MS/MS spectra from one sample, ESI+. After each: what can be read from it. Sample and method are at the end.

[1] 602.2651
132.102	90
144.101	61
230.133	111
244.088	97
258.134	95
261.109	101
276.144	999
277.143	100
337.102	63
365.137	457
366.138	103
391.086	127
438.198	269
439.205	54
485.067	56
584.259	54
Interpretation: Likely formula C24H43NO16 ([M+H]+, ion C24H44NO16+). Confidence 0.93. Eluted at 0.7 min.
Fragment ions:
- 132.102 C6H14NO2+
- 144.101 C7H14NO2+
- 258.134 C12H20NO5+
- 276.144 C12H22NO6+
- 277.143 C16H21O4+
- 438.198 C18H32NO11+
- 584.259 C24H42NO15+ (loss of H2O)

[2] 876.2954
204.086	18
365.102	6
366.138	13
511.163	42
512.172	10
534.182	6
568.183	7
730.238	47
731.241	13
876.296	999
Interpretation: Likely formula C32H55NO25 ([M+Na]+, ion C32H55NNaO25+). Confidence 0.98. Eluted at 0.3 min.
Fragment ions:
- 512.172 C21H31NNaO12+
- 730.238 C26H45NNaO21+
- 876.296 C32H55NNaO25+ precursor
Candidates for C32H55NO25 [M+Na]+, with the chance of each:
- CC(=O)NC1C(OC2C(O)C(CO)OC(OC3C(CO)OC(O)C(O)C3OC3OC(C)C(O)C(O)C3O)C2O)OC(CO)C(O)C1OC1OC(CO)C(O)C(O)C1O (0.06)
- CC(=O)NC1C(OC2C(O)C(CO)OC(OC3C(CO)OC(O)C(O)C3O)C2OC2OC(C)C(O)C(O)C2O)OC(CO)C(O)C1OC1OC(CO)C(O)C(O)C1O (0.04)
- CC(=O)NC1C(OC2C(O)C(CO)OC(OC3C(O)C(CO)OC(OC4C(CO)OC(O)C(O)C4O)C3O)C2OC2OC(C)C(O)C(O)C2O)OC(CO)C(O)C1O (0.04)
- Lacto-N-fucopentaose V, CC(=O)NC1C(OC2C(O)C(CO)OC(OC(C(O)CO)C(OC3OC(C)C(O)C(O)C3O)C(O)C=O)C2O)OC(CO)C(O)C1OC1OC(CO)C(O)C(O)C1O (0.03)
- something else (0.83)

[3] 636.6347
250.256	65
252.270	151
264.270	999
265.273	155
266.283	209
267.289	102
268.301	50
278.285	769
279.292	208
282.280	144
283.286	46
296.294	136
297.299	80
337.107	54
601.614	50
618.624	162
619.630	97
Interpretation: Likely formula C41H81NO3 ([M+H]+, ion C41H82NO3+). Likely class: Sphingolipids. Confidence 0.95. Eluted at 9.7 min.
Fragment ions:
- 250.256 C17H32N+
- 252.270 C17H34N+
- 264.270 C18H34N+
- 266.283 C18H36N+
- 268.301 C18H38N+
- 278.285 C19H36N+
- 282.280 C18H36NO+
- 296.294 C19H38NO+
- 618.624 C41H80NO2+ (loss of H2O)

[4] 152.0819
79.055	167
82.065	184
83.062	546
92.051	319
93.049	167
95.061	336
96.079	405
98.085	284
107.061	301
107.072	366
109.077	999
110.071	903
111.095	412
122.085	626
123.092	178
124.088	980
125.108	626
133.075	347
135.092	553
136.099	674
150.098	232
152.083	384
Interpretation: The ion is C7H10N3O+. Confidence 0.91. Eluted at 12.2 min.
Fragment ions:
- 79.055 C6H7+ (loss of CH3N3O)
- 82.065 C5H8N+ (loss of C2H2N2O)
- 83.062 C4H7N2+ (loss of C3H3NO)
- 92.051 C6H6N+ (loss of CH4N2O)
- 95.061 C5H7N2+ (loss of C2H3NO)
- 107.061 C6H7N2+ (loss of CH3NO)
- 109.077 C6H9N2+ (loss of HNCO)
- 110.071 C5H8N3+ (loss of C2H2O)
- 124.088 C6H10N3+ (loss of CO)
- 152.083 C7H10N3O+ precursor

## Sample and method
Species: Homo sapiens
Mass spectrometer: maXis
Preparation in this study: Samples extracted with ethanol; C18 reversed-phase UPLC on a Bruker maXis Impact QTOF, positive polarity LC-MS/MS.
Method: C18 RP-UPLC maXis Impact positive mode
Clinical group: healthy late preterm infant
Material: feces
